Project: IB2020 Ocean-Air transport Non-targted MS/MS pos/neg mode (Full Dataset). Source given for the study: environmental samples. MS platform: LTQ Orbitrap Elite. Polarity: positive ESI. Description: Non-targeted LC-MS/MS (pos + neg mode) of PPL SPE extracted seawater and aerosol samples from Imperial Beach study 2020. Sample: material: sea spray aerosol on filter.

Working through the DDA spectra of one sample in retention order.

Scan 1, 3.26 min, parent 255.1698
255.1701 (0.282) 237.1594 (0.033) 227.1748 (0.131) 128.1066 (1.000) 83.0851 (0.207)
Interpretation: The ion is C13H23N2O3+.
Peak formulas, by exact mass: 255.1701 precursor; 227.1748 C12H23N2O2+; 128.1066 C7H14NO+; 83.0851 C6H11+

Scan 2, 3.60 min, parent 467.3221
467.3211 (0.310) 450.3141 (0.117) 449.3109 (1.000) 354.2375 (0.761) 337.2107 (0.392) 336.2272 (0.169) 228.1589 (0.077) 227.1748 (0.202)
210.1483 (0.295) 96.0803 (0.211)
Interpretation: Ion C24H43N4O5+, likely [M+H]+ of C24H42N4O5; structure open.
Peak formulas, by exact mass: 467.3211 precursor; 449.3109 C24H41N4O4+; 354.2375 C18H32N3O4+; 337.2107 C18H29N2O4+; 336.2272 C18H30N3O3+; 228.1589 C12H22NO3+; 227.1748 C12H23N2O2+; 210.1483 C12H20NO2+; 96.0803 C6H10N+

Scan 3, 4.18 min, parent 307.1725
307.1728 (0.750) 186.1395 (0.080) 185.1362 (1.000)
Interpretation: Unassigned.

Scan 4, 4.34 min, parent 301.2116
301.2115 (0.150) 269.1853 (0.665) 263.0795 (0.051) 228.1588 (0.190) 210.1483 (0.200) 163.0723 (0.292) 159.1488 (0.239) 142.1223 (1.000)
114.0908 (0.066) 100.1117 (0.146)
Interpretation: Ion C15H29N2O4+, likely [M+H]+ of C15H28N2O4; structure open.
Peak formulas, by exact mass: 301.2115 precursor; 269.1853 C14H25N2O3+; 228.1588 C12H22NO3+; 210.1483 C12H20NO2+; 159.1488 C8H19N2O+; 142.1223 C8H16NO+; 114.0908 C6H12NO+; 100.1117 C6H14N+
Candidates for C15H28N2O4 [M+H]+, with the chance of each: CC(=O)NCCCCCCNC(=O)CCCCCC(=O)O (in silico): 6%; COC(=O)CCCCC(=O)NCCCCCCNC(C)=O (in silico): 6%; none of these: 88%

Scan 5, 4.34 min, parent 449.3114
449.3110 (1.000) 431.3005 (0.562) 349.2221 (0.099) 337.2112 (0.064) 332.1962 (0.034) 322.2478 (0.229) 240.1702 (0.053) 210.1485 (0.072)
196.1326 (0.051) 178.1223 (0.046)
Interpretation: The ion is C24H41N4O4+.
Peak formulas, by exact mass: 449.3110 precursor; 431.3005 C24H39N4O3+; 349.2221 C18H29N4O3+; 337.2112 C18H29N2O4+; 332.1962 C18H26N3O3+; 322.2478 C18H32N3O2+; 240.1702 C12H22N3O2+; 210.1485 C12H20NO2+; 196.1326 C11H18NO2+; 178.1223 C11H16NO+

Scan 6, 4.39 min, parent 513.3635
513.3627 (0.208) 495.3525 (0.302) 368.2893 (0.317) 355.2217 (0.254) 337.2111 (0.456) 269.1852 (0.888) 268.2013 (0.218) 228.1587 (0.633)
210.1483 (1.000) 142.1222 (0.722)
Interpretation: Ion C26H49N4O6+, likely [M+H]+ of C26H48N4O6; structure open. Likely class: Fatty Acyls.
Peak formulas, by exact mass: 513.3627 precursor; 495.3525 C26H47N4O5+; 368.2893 C20H38N3O3+; 355.2217 C18H31N2O5+; 337.2111 C18H29N2O4+; 269.1852 C14H25N2O3+; 268.2013 C14H26N3O2+; 228.1587 C12H22NO3+; 210.1483 C12H20NO2+; 142.1222 C8H16NO+

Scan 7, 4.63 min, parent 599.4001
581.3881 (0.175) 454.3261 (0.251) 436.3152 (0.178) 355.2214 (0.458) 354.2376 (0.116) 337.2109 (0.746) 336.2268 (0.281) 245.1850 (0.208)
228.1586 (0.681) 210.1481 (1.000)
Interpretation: Ion C30H55N4O8+, likely [M+H]+ of C30H54N4O8; structure open.
Peak formulas, by exact mass: 581.3881 C30H53N4O7+; 454.3261 C24H44N3O5+; 436.3152 C24H42N3O4+; 355.2214 C18H31N2O5+; 354.2376 C18H32N3O4+; 337.2109 C18H29N2O4+; 336.2268 C18H30N3O3+; 245.1850 C12H25N2O3+; 228.1586 C12H22NO3+; 210.1481 C12H20NO2+
Candidates for C30H54N4O8 [M+H]+, with the chance of each: O=C(O)CCCCC(=O)NCCCCCCNC(=O)CCCCC(=O)NCCCCCCNC(=O)CCCCC(=O)O (in silico): 10%; none of these: 90%

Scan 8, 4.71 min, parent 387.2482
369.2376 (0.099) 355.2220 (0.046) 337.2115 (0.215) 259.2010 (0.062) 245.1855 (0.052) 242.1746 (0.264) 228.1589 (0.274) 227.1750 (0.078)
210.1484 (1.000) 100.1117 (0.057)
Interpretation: Ion C19H35N2O6+, likely [M+H]+ of C19H34N2O6; structure open.
Peak formulas, by exact mass: 369.2376 C19H33N2O5+; 355.2220 C18H31N2O5+; 337.2115 C18H29N2O4+; 259.2010 C13H27N2O3+; 245.1855 C12H25N2O3+; 242.1746 C13H24NO3+; 228.1589 C12H22NO3+; 227.1750 C12H23N2O2+; 210.1484 C12H20NO2+; 100.1117 C6H14N+

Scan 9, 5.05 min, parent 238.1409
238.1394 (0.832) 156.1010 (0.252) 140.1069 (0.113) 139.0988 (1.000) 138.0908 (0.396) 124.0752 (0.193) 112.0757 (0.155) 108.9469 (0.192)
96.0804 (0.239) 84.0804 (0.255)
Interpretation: Ion C11H21NNaO3+, likely [M+Na]+ of C11H21NO3; structure open. Likely class: Fatty Acyls. This ion alone may not settle the call.
Peak formulas, by exact mass: 238.1394 precursor; 156.1010 C8H14NO2+; 140.1069 C8H14NO+; 138.0908 C8H12NO+; 124.0752 C7H10NO+; 112.0757 C6H10NO+; 96.0804 C6H10N+; 84.0804 C5H10N+

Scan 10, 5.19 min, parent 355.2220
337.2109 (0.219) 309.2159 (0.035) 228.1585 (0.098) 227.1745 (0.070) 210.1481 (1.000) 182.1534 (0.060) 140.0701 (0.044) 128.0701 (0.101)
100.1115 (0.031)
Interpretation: Ion C18H31N2O5+, likely [M+H]+ of C18H30N2O5; structure open.
Peak formulas, by exact mass: 337.2109 C18H29N2O4+; 228.1585 C12H22NO3+; 227.1745 C12H23N2O2+; 210.1481 C12H20NO2+; 182.1534 C11H20NO+; 140.0701 C7H10NO2+; 128.0701 C6H10NO2+

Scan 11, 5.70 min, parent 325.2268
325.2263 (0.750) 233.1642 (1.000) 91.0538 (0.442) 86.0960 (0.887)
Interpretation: The ion is C21H29N2O+.
Peak formulas, by exact mass: 325.2263 precursor; 233.1642 C14H21N2O+; 91.0538 C7H7+; 86.0960 C5H12N+

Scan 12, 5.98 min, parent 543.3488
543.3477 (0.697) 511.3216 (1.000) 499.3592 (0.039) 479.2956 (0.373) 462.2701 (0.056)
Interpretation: Not annotated.

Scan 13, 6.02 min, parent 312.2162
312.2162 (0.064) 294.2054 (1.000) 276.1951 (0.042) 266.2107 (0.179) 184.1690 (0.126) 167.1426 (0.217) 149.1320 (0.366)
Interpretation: The ion is C17H30NO4+.
Peak formulas, by exact mass: 312.2162 precursor; 294.2054 C17H28NO3+; 276.1951 C17H26NO2+; 266.2107 C16H28NO2+; 184.1690 C11H22NO+; 167.1426 C11H19O+; 149.1320 C11H17+

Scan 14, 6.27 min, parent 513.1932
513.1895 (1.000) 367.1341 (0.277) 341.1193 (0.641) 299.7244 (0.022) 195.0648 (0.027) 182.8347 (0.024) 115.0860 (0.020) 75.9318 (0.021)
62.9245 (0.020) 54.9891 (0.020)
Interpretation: The ion is C22H34NaO12+.
Peak formulas, by exact mass: 513.1895 precursor; 367.1341 C16H24NaO8+; 341.1193 C14H22NaO8+; 195.0648 C10H11O4+

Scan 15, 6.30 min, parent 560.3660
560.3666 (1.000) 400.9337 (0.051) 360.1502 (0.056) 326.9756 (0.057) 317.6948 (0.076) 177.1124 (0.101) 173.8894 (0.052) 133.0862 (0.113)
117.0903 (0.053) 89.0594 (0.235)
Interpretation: The ion is C29H51N3NaO6+. This ion alone may not settle the call.
Peak formulas, by exact mass: 560.3666 precursor; 117.0903 C6H13O2+

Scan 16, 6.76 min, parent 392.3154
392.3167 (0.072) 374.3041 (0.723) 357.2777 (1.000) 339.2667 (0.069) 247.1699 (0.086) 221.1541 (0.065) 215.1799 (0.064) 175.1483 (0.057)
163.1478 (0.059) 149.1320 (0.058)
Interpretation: Ion C24H42NO3+, likely [M+H]+ of C24H41NO3; structure open. Likely class: Steroids and steroid derivatives.
Peak formulas, by exact mass: 392.3167 precursor; 374.3041 C24H40NO2+; 357.2777 C24H37O2+; 339.2667 C24H35O+; 175.1483 C13H19+; 163.1478 C12H19+; 149.1320 C11H17+
Candidates for C24H41NO3 [M+H]+, with the chance of each: CC(CCC(=O)O)C1CCC2C3C(O)CC4CC(N)CCC4(C)C3CCC12C: 11%; CC(CCC(=O)O)C1CCC2C3CCC4CC(N)CCC4(C)C3CC(O)C12C: 8%; none of these: 81%

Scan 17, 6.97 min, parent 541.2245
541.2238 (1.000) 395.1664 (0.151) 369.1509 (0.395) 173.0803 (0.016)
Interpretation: Ion C24H38NaO12+, likely [M+Na]+ of C24H38O12; structure open. Likely class: Carboxylic acids and derivatives.
Peak formulas, by exact mass: 541.2238 precursor; 395.1664 C18H28NaO8+; 369.1509 C16H26NaO8+
Candidates for C24H38O12 [M+Na]+, with the chance of each: O=C(O)CCCCC(=O)OCCOC(=O)CCCCCCC(=O)OCCOC(=O)CCCCC(=O)O (in silico): 15%; none of these: 85%

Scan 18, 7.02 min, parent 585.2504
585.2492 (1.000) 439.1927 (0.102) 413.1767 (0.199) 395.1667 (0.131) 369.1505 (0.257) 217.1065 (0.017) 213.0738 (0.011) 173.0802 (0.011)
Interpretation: Ion C26H42NaO13+, likely [M+Na]+ of C26H42O13; structure open.
Peak formulas, by exact mass: 585.2492 precursor; 439.1927 C20H32NaO9+; 413.1767 C18H30NaO9+; 395.1667 C18H28NaO8+; 369.1505 C16H26NaO8+; 217.1065 C10H17O5+; 173.0802 C8H13O4+

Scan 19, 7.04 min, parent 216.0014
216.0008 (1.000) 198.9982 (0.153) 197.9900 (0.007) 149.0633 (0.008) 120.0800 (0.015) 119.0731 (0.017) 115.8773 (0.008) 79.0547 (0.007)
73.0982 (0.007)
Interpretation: Ion C8H11BrNO+, likely [M+H]+ of C8H10BrNO; structure open.
Peak formulas, by exact mass: 216.0008 precursor; 198.9982 C8H10BrN+•; 197.9900 C8H9BrN+; 120.0800 C8H10N+; 119.0731 C8H9N+•; 79.0547 C6H7+

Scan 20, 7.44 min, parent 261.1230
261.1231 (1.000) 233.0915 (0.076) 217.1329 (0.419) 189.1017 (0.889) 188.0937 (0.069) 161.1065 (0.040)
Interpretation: Ion C14H17N2O3+, likely [M+H]+ of C14H16N2O3; structure open. Likely class: Azoles.
Peak formulas, by exact mass: 261.1231 precursor; 233.0915 C12H13N2O3+; 217.1329 C13H17N2O+; 189.1017 C11H13N2O+; 161.1065 C10H13N2+

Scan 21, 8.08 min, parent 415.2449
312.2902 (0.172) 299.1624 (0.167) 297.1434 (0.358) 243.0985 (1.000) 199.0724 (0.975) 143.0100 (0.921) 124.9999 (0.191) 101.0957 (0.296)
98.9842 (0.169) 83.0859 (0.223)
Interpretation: C18H39O8P, [M+H]+: CCCCOCCOP(=O)(OCCOCCCC)OCCOCCC(C)O or an isomer (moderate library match).
Peak formulas, by exact mass: 243.0985 C8H20O6P+; 199.0724 C6H16O5P+; 143.0100 C2H8O5P+; 124.9999 C2H6O4P+; 101.0957 C6H13O+; 98.9842 H4O4P+; 83.0859 C6H11+

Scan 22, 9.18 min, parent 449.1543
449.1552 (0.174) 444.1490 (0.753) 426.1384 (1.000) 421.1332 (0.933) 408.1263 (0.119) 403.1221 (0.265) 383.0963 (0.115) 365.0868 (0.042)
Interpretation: No confident match or formula.

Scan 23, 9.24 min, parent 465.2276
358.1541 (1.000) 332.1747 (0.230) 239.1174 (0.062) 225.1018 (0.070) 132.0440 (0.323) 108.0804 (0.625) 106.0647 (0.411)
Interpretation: Ion C29H29N4O2+, likely [M+H]+ of C29H28N4O2; structure open. Likely class: Benzene and substituted derivatives.
Peak formulas, by exact mass: 358.1541 C22H20N3O2+; 332.1747 C21H22N3O+; 239.1174 C15H15N2O+; 225.1018 C14H13N2O+; 132.0440 C8H6NO+; 108.0804 C7H10N+; 106.0647 C7H8N+
Candidates for C29H28N4O2 [M+H]+, with the chance of each: Cc1ccc(NC(=O)Nc2ccc(Cc3ccc(NC(=O)Nc4ccc(C)cc4)cc3)cc2)cc1: 30%; Cc1cccc(NC(=O)Nc2ccc(Cc3ccc(NC(=O)Nc4cccc(C)c4)cc3)cc2)c1: 22%; Cc1ccccc1NC(=O)Nc1ccc(Cc2ccc(NC(=O)Nc3ccccc3C)cc2)cc1: 7%; none of these: 41%

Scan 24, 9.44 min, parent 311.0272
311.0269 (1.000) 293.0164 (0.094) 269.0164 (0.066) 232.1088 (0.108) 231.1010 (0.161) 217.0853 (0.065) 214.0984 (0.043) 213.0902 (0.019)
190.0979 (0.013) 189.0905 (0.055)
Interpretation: Ion C14H16BrO3+, likely [M+H]+ of C14H15BrO3; structure open.
Peak formulas, by exact mass: 311.0269 precursor; 293.0164 C14H14BrO2+; 269.0164 C12H14BrO2+; 232.1088 C14H16O3+•; 231.1010 C14H15O3+; 217.0853 C13H13O3+; 214.0984 C14H14O2+•; 213.0902 C14H13O2+; 189.0905 C12H13O2+
Candidates for C14H15BrO3 [M+H]+, with the chance of each: CC(=O)c1c2c(c(Br)c3c1OC(C)C3)OC(C)C2: 37%; CC(=O)c1c2c(c(Br)c3c1OCCC3)OCCC2: 6%; none of these: 57%

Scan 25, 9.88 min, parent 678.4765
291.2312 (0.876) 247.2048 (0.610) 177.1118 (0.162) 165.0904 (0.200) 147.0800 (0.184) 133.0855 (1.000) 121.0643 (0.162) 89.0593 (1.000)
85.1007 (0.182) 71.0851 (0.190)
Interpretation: The ion is C35H68NO11+.
Peak formulas, by exact mass: 291.2312 C19H31O2+; 247.2048 C17H27O+; 177.1118 C8H17O4+; 165.0904 C10H13O2+; 147.0800 C10H11O+; 133.0855 C6H13O3+; 121.0643 C8H9O+; 89.0593 C4H9O2+; 85.1007 C6H13+; 71.0851 C5H11+

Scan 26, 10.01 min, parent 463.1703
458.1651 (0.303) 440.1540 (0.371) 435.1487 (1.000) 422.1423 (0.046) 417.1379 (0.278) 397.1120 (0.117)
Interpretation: Not annotated.

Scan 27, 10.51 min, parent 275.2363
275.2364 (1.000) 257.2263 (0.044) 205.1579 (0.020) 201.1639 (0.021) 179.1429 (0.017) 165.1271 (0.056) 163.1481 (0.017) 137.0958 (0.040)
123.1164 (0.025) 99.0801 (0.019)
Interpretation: The ion is C19H31O+.
Peak formulas, by exact mass: 275.2364 precursor; 257.2263 C19H29+; 205.1579 C14H21O+; 201.1639 C15H21+; 179.1429 C12H19O+; 165.1271 C11H17O+; 163.1481 C12H19+; 137.0958 C9H13O+; 123.1164 C9H15+; 99.0801 C6H11O+

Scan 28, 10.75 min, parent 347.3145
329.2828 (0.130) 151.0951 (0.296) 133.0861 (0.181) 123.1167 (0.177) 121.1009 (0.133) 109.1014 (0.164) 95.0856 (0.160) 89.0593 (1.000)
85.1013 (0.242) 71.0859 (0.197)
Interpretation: Ion C20H43O4+, likely [M+H]+ of C20H42O4; structure open. Likely class: Organooxygen compounds.
Peak formulas, by exact mass: 151.0951 C6H15O4+; 123.1167 C9H15+; 121.1009 C9H13+; 109.1014 C8H13+; 95.0856 C7H11+; 85.1013 C6H13+; 71.0859 C5H11+
Candidates for C20H42O4 [M+H]+, with the chance of each: 2-[2-(2-tetradecoxyethoxy)ethoxy]ethanol, CCCCCCCCCCCCCCOCCOCCOCCO: 38%; 2-[2-(2-tetradecan-5-yloxyethoxy)ethoxy]ethanol, CCCCCCCCCC(CCCC)OCCOCCOCCO: 6%; 1-[2-[2-(2-hexoxyethoxy)ethoxy]ethoxy]octane, CCCCCCCCOCCOCCOCCOCCCCCC: 3%; none of these: 53%

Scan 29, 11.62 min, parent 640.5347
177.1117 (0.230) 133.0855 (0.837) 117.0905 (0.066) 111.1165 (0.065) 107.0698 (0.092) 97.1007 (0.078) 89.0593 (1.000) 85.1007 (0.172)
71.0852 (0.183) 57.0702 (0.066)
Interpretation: Ion C34H74NO9+, likely [M+NH4]+ of C34H70O9; structure open.
Peak formulas, by exact mass: 117.0905 C6H13O2+; 111.1165 C8H15+; 107.0698 C4H11O3+; 97.1007 C7H13+; 85.1007 C6H13+; 71.0852 C5H11+; 57.0702 C4H9+
Candidates for C34H70O9 [M+NH4]+, with the chance of each: CCCCCCCCCCCCCCCCCCOCCOCCOCCOCCOCCOCCOCCOCCO: 54%; none of these: 46%

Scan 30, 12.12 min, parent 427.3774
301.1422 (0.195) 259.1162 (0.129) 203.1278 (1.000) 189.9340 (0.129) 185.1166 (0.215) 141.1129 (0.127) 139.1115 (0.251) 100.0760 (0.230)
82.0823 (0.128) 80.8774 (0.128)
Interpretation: Ion C26H51O4+, likely [M+H]+ of C26H50O4; structure open.
Peak formulas, by exact mass: 203.1278 C10H19O4+; 185.1166 C10H17O3+; 139.1115 C9H15O+
Candidates for C26H50O4 [M+H]+, with the chance of each: Dioctyl sebacate, CCCCCCCCOC(=O)CCCCCCCCC(=O)OCCCCCCCC: 36%; dioctan-2-yl decanedioate, CCCCCCC(C)OC(=O)CCCCCCCCC(=O)OC(C)CCCCCC: 3%; none of these: 61%
